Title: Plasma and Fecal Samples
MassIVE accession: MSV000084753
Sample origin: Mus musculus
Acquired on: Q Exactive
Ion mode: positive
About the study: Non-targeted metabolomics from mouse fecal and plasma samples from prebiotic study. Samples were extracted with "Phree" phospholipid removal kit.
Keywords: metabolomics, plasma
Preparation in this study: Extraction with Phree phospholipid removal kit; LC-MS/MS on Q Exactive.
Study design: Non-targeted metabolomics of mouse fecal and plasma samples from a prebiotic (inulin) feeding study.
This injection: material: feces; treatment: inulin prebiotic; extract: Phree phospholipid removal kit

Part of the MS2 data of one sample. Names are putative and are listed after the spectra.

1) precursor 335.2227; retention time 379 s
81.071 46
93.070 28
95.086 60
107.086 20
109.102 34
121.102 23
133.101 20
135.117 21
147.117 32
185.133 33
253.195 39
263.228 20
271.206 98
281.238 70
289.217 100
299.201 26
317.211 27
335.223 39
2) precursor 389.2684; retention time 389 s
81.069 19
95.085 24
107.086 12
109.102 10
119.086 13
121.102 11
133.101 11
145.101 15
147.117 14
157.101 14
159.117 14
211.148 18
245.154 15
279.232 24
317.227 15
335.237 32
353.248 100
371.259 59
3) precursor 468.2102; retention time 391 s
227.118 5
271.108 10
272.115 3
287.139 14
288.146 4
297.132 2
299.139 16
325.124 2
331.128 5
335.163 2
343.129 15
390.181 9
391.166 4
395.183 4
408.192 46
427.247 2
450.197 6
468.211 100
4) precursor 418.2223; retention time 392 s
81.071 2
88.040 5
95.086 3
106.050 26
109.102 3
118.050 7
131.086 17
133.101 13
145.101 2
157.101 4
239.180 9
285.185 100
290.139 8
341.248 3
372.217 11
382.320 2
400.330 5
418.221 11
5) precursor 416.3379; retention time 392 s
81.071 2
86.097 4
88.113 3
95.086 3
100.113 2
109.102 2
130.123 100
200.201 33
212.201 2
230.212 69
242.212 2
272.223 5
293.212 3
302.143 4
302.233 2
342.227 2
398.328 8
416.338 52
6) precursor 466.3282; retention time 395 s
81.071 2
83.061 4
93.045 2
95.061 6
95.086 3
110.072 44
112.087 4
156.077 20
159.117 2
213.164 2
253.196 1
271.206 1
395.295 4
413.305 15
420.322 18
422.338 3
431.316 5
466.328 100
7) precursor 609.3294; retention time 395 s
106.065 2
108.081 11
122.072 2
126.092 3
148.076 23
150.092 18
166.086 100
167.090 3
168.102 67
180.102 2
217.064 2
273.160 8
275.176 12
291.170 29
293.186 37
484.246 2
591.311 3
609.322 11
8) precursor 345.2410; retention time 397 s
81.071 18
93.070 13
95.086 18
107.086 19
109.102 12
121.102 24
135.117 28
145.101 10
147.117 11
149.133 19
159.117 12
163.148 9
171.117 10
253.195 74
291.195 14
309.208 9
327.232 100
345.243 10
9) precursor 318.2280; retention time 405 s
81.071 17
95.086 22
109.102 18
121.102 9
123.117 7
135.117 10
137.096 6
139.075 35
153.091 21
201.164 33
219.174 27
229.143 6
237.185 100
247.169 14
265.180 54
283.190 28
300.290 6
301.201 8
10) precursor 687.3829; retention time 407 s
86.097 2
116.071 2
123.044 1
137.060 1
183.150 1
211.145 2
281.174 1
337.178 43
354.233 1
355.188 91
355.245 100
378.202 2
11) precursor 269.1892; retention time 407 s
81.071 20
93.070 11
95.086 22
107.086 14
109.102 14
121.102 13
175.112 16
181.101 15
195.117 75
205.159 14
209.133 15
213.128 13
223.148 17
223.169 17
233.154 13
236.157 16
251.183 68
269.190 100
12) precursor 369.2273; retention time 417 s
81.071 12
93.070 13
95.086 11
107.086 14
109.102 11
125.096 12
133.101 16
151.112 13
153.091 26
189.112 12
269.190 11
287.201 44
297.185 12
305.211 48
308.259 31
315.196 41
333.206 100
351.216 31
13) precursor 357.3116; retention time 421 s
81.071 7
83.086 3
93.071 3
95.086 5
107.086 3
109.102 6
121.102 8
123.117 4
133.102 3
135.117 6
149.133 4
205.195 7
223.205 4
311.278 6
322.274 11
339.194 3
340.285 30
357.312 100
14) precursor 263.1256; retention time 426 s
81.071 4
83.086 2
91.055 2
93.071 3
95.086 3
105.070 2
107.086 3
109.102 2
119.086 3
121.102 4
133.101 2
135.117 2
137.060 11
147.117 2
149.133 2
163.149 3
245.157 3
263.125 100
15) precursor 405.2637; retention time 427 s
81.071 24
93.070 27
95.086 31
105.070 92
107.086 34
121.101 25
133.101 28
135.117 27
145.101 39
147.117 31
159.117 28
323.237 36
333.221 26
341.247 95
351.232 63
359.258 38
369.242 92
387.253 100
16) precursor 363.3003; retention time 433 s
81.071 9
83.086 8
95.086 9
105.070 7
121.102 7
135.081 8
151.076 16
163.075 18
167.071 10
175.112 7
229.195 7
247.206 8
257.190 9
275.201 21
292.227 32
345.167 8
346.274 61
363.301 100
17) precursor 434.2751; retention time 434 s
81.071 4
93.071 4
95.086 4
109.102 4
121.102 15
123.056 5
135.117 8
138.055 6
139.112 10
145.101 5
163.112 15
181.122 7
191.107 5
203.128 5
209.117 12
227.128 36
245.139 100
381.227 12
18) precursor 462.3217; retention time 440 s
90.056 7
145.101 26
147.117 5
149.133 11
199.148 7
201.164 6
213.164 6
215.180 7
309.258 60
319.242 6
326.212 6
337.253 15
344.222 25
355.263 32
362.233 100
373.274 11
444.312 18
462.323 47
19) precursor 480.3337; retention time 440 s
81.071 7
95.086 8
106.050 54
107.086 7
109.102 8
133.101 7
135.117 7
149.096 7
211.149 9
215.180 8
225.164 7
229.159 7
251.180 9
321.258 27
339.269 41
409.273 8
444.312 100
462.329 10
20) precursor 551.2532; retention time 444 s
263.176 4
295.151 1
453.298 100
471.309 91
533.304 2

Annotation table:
1 (335.2227): Likely formula C20H30O4 ([M+H]+, ion C20H31O4+). Confidence 0.92.
Peaks: 81.071 = C6H9+; 93.070 = C7H9+; 95.086 = C7H11+; 107.086 = C8H11+; 109.102 = C8H13+; 121.102 = C9H13+; 133.101 = C10H13+; 135.117 = C10H15+; 147.117 = C11H15+ (loss of C9H16O4); 185.133 = C14H17+ (loss of C6H14O4); 253.195 = C19H25+ (loss of CH6O4); 271.206 = C19H27O+ (loss of CH2O2 + H2O); 289.217 = C19H29O2+ (loss of CH2O2); 299.201 = C20H27O2+ (loss of 2 H2O); 317.211 = C20H29O3+ (loss of H2O); 335.223 = precursor
Chance of each structure for C20H30O4 [M+H]+: 8% Agathic acid, C=C1CCC2C(C)(C(=O)O)CCCC2(C)C1CCC(C)=CC(=O)O; 8% C=CC1(C)CC(O)C2(CCC3C(C)(C(=O)O)CCCC3(C)C2=O)C1; 7% CC1(C(=O)O)CCCC2(C)C3CCC4CC3(CCC12)CC4C(=O)O; 77% none of these
2 (389.2684): [M+H]+ of C24H36O4; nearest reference CC(CCC(=O)O)C1CCC2C3C(=O)CC4CC(=O)CCC4(C)C3CCC12C, or a close isomer.
Peaks: 81.069 = C6H9+; 95.085 = C7H11+; 107.086 = C8H11+; 109.102 = C8H13+; 119.086 = C9H11+; 121.102 = C9H13+; 133.101 = C10H13+; 145.101 = C11H13+; 147.117 = C11H15+; 157.101 = C12H13+; 159.117 = C12H15+; 211.148 = C16H19+ (loss of C8H18O4); 317.227 = C24H29+ (loss of H8O4); 335.237 = C24H31O+ (loss of 3 H2O); 353.248 = C24H33O2+ (loss of 2 H2O); 371.259 = C24H35O3+ (loss of H2O)
3 (468.2102): Likely formula C25H29N3O6 ([M+H]+, ion C25H30N3O6+).
Peaks: 227.118 = C14H15N2O+; 271.108 = C15H15N2O3+ (loss of C10H15NO3); 272.115 = C12H18NO6+ (loss of C13H12N2); 287.139 = C16H19N2O3+ (loss of C9H11NO3); 288.146 = C13H22NO6+ (loss of C12H8N2); 299.139 = C17H19N2O3+ (loss of C8H11NO3); 325.124 = C23H17O2+ (loss of C2H13N3O4); 331.128 = C17H19N2O5+ (loss of C8H11NO); 343.129 = C18H19N2O5+ (loss of C7H11NO); 390.181 = C23H24N3O3+ (loss of C2H6O3); 391.166 = C23H23N2O4+ (loss of C2H7NO2); 408.192 = C23H26N3O4+ (loss of C2H4O2); 468.211 = precursor
Chance of each structure for C25H29N3O6 [M+H]+: 10% CCC1=C(C)C(=Cc2[nH]c(C=C3NC(=O)C(C)=C3CCC(=O)O)c(CCC(=O)O)c2C)NC1=O (in silico); 3% CCC1=C(C)C(=O)NC1=Cc1[nH]c(C=C2NC(=O)C(C)=C2CCC(=O)O)c(CCC(=O)O)c1C (in silico); 87% none of these
4 (418.2223): The ion is C23H32NO6+. Likely class: Prenol lipids. Confidence 0.98.
Peaks: 88.040 = C3H6NO2+; 106.050 = C3H8NO3+; 118.050 = C4H8NO3+; 131.086 = C10H11+; 133.101 = C10H13+; 157.101 = C12H13+; 239.180 = C18H23+ (loss of C5H9NO6); 285.185 = C19H25O2+ (loss of C4H7NO4); 290.139 = C16H20NO4+ (loss of C7H12O2); 372.217 = C22H30NO4+ (loss of CH2O2); 418.221 = precursor
5 (416.3379): Formula only (level 4): C23H45NO5, [M+H]+.
Peaks: 130.123 = C7H16NO+; 200.201 = C12H26NO+; 230.212 = C13H28NO2+ (loss of C10H18O3); 272.223 = C15H30NO3+ (loss of C8H16O2); 398.328 = C23H44NO4+ (loss of H2O); 416.338 = precursor
6 (466.3282): Tentative composition C25H44N3O5+.
Peaks: 81.071 = C6H9+; 83.061 = C4H7N2+; 95.061 = C5H7N2+; 95.086 = C7H11+; 110.072 = C5H8N3+; 112.087 = C5H10N3+; 156.077 = C6H10N3O2+; 159.117 = C12H15+; 413.305 = C25H39N3O2+•; 420.322 = C24H42N3O3+ (loss of CH2O2); 422.338 = C24H44N3O3+ (loss of CO2); 431.316 = C25H41N3O3+•; 466.328 = precursor
Chance of each structure for C25H43N3O5 [M+H]+: 10% O=C(O)CCCCCCCCCCCCCCCCCC(=O)NC(Cc1cnc[nH]1)C(=O)O (in silico); 90% none of these
7 (609.3294): The ion is C33H45N4O7+. Likely class: Tetrapyrroles and derivatives. Confidence 0.96.
Peaks: 108.081 = C7H10N+; 148.076 = C9H10NO+; 150.092 = C9H12NO+; 166.086 = C9H12NO2+; 168.102 = C9H14NO2+; 273.160 = C16H21N2O2+; 275.176 = C16H23N2O2+; 291.170 = C16H23N2O3+; 293.186 = C16H25N2O3+
8 (345.2410): The ion is C22H33O3+.
Peaks: 81.071 = C6H9+; 93.070 = C7H9+; 95.086 = C7H11+; 107.086 = C8H11+; 109.102 = C8H13+; 121.102 = C9H13+; 135.117 = C10H15+; 145.101 = C11H13+; 147.117 = C11H15+ (loss of C11H18O3); 149.133 = C11H17+ (loss of C11H16O3); 159.117 = C12H15+ (loss of C10H18O3); 163.148 = C12H19+ (loss of C10H14O3); 171.117 = C13H15+ (loss of C9H18O3); 253.195 = C19H25+ (loss of C3H8O3); 291.195 = C18H27O3+ (loss of C4H6); 327.232 = C22H31O2+ (loss of H2O); 345.243 = precursor
9 (318.2280): The ion is C16H32NO5+. Confidence 1.00.
Peaks: 81.071 = C6H9+; 95.086 = C7H11+; 109.102 = C8H13+; 121.102 = C9H13+ (loss of C7H19NO5); 123.117 = C9H15+ (loss of C7H17NO5); 135.117 = C10H15+ (loss of C6H17NO5); 137.096 = C9H13O+ (loss of C7H19NO4); 139.075 = C8H11O2+ (loss of C8H21NO3); 153.091 = C9H13O2+ (loss of C7H19NO3); 201.164 = C15H21+ (loss of CH11NO5); 219.174 = C15H23O+ (loss of CH9NO4); 229.143 = C12H21O4+ (loss of C4H11NO); 237.185 = C15H25O2+ (loss of CH7NO3); 247.169 = C16H23O2+ (loss of H9NO3); 265.180 = C16H25O3+ (loss of 2 H2O + NH3); 283.190 = C16H27O4+ (loss of H2O + NH3); 301.201 = C16H29O5+ (loss of NH3)
10 (687.3829): Unknown.
11 (269.1892): The ion is C19H25O+. Possibly formed in the source. Confidence 0.97.
Peaks: 81.071 = C6H9+ (loss of C13H16O); 93.070 = C7H9+ (loss of C12H16O); 95.086 = C7H11+ (loss of C12H14O); 107.086 = C8H11+ (loss of C11H14O); 109.102 = C8H13+ (loss of C11H12O); 121.102 = C9H13+ (loss of C10H12O); 175.112 = C12H15O+ (loss of C7H10); 181.101 = C14H13+ (loss of C5H12O); 195.117 = C15H15+ (loss of C4H10O); 205.159 = C14H21O+ (loss of C5H4); 209.133 = C16H17+ (loss of C3H8O); 213.128 = C15H17O+ (loss of C4H8); 223.148 = C17H19+ (loss of C2H6O); 236.157 = C18H20+•; 269.190 = precursor
12 (369.2273): Likely formula C20H32O6 ([M+H]+, ion C20H33O6+). Confidence 0.80.
Peaks: 81.071 = C6H9+; 93.070 = C7H9+; 95.086 = C7H11+; 107.086 = C8H11+; 109.102 = C8H13+; 125.096 = C8H13O+; 133.101 = C10H13+; 151.112 = C10H15O+; 153.091 = C9H13O2+; 189.112 = C9H17O4+ (loss of C11H16O2); 269.190 = C19H25O+ (loss of CH8O5); 287.201 = C19H27O2+ (loss of CH6O4); 297.185 = C20H25O2+ (loss of H8O4); 305.211 = C19H29O3+ (loss of CH2O2 + H2O); 315.196 = C20H27O3+ (loss of 3 H2O); 333.206 = C20H29O4+ (loss of 2 H2O); 351.216 = C20H31O5+ (loss of H2O)
13 (357.3116): Likely formula C20H40N2O3 ([M+H]+, ion C20H41N2O3+).
Peaks: 81.071 = C6H9+; 83.086 = C6H11+; 93.071 = C7H9+; 95.086 = C7H11+; 107.086 = C8H11+; 109.102 = C8H13+; 121.102 = C9H13+; 123.117 = C9H15+; 133.102 = C10H13+; 135.117 = C10H15+; 149.133 = C11H17+; 223.205 = C15H27O+ (loss of C5H14N2O2); 322.274 = C20H36NO2+ (loss of H2O + NH3); 340.285 = C20H38NO3+ (loss of NH3); 357.312 = precursor
14 (263.1256): The ion is C13H20NaO4+. Another ion of the same compound would help confirm this.
Peaks: 81.071 = C6H9+ (loss of C7H11NaO4); 83.086 = C6H11+ (loss of C7H9NaO4); 91.055 = C7H7+ (loss of C6H13NaO4); 93.071 = C7H9+ (loss of C6H11NaO4); 95.086 = C7H11+ (loss of C6H9NaO4); 105.070 = C8H9+ (loss of C5H11NaO4); 107.086 = C8H11+ (loss of C5H9NaO4); 109.102 = C8H13+ (loss of C5H7NaO4); 119.086 = C9H11+ (loss of C4H9NaO4); 121.102 = C9H13+ (loss of C4H7NaO4); 133.101 = C10H13+ (loss of C3H7NaO4); 135.117 = C10H15+ (loss of C3H5NaO4); 137.060 = C8H9O2+ (loss of C5H11NaO2); 147.117 = C11H15+ (loss of C2H5NaO4); 149.133 = C11H17+ (loss of C2H3NaO4); 263.125 = precursor
15 (405.2637): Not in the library, but it fragments like 12-Ketolithocholic acid (CC(CCC(=O)O)C1CCC2C3CCC4CC(O)CCC4(C)C3CC(=O)C12C) offset by +13.9793 = +O -H2. That gives C24H36O5 ([M+H]+). The link is tentative.
Peaks: 81.071 = C6H9+; 93.070 = C7H9+; 95.086 = C7H11+; 105.070 = C8H9+; 107.086 = C8H11+; 121.101 = C9H13+; 133.101 = C10H13+; 135.117 = C10H15+; 145.101 = C11H13+; 147.117 = C11H15+; 159.117 = C12H15+; 323.237 = C23H31O+ (loss of CH6O4); 333.221 = C24H29O+ (loss of H8O4); 341.247 = C23H33O2+ (loss of CH2O2 + H2O); 351.232 = C24H31O2+ (loss of 3 H2O); 369.242 = C24H33O3+ (loss of 2 H2O); 387.253 = C24H35O4+ (loss of H2O)
16 (363.3003): The ion is C22H39N2O2+. Confidence 0.97.
Peaks: 81.071 = C6H9+; 83.086 = C6H11+; 95.086 = C7H11+; 105.070 = C8H9+; 121.102 = C9H13+; 135.081 = C9H11O+; 151.076 = C9H11O2+; 163.075 = C10H11O2+; 175.112 = C12H15O+ (loss of C10H24N2O); 229.195 = C17H25+ (loss of C5H14N2O2); 247.206 = C17H27O+ (loss of C5H12N2O); 275.201 = C18H27O2+ (loss of C4H12N2); 292.227 = C18H30NO2+ (loss of C4H9N); 346.274 = C22H36NO2+ (loss of NH3); 363.301 = precursor
17 (434.2751): Likely formula C21H36O8 ([M+NH4]+, ion C21H40NO8+). Confidence 0.91.
Peaks: 81.071 = C6H9+; 93.071 = C7H9+; 95.086 = C7H11+; 121.102 = C9H13+; 135.117 = C10H15+; 139.112 = C9H15O+; 145.101 = C11H13+; 163.112 = C11H15O+; 181.122 = C11H17O2+; 191.107 = C12H15O2+; 203.128 = C10H19O4+; 209.117 = C12H17O3+; 227.128 = C12H19O4+; 245.139 = C12H21O5+ (loss of C9H19NO3); 381.227 = C21H33O6+ (loss of 2 H2O + NH3)
18 (462.3217): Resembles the [M+H]+ spectrum of 12-Ketolithocholic acid (CC(CCC(=O)O)C1CCC2C3CCC4CC(O)CCC4(C)C3CC(=O)C12C, m/z 391.2843); the precursor differs by +C3H5NO. That gives C27H43NO5 ([M+H]+). The formula is firmer than the structure.
Peaks: 145.101 = C11H13+; 147.117 = C11H15+; 149.133 = C11H17+; 199.148 = C15H19+; 201.164 = C15H21+; 213.164 = C16H21+; 215.180 = C16H23+; 309.258 = C23H33+ (loss of C4H11NO5); 319.242 = C24H31+ (loss of C3H13NO5); 337.253 = C24H33O+ (loss of C3H11NO4); 344.222 = C21H30NO3+ (loss of C6H14O2); 355.263 = C24H35O2+ (loss of C3H9NO3); 373.274 = C24H37O3+ (loss of C3H7NO2); 444.312 = C27H42NO4+ (loss of H2O); 462.323 = precursor
19 (480.3337): Likely formula C27H45NO6 ([M+H]+, ion C27H46NO6+).
Peaks: 81.071 = C6H9+; 95.086 = C7H11+; 106.050 = C3H8NO3+; 107.086 = C8H11+; 109.102 = C8H13+; 133.101 = C10H13+; 135.117 = C10H15+; 149.096 = C10H13O+; 211.149 = C16H19+; 215.180 = C16H23+; 225.164 = C17H21+; 229.159 = C16H21O+; 251.180 = C19H23+; 321.258 = C24H33+ (loss of C3H13NO6); 339.269 = C24H35O+ (loss of C3H11NO5); 409.273 = C27H37O3+ (loss of H9NO3); 444.312 = C27H42NO4+ (loss of 2 H2O)
20 (551.2532): No annotation.
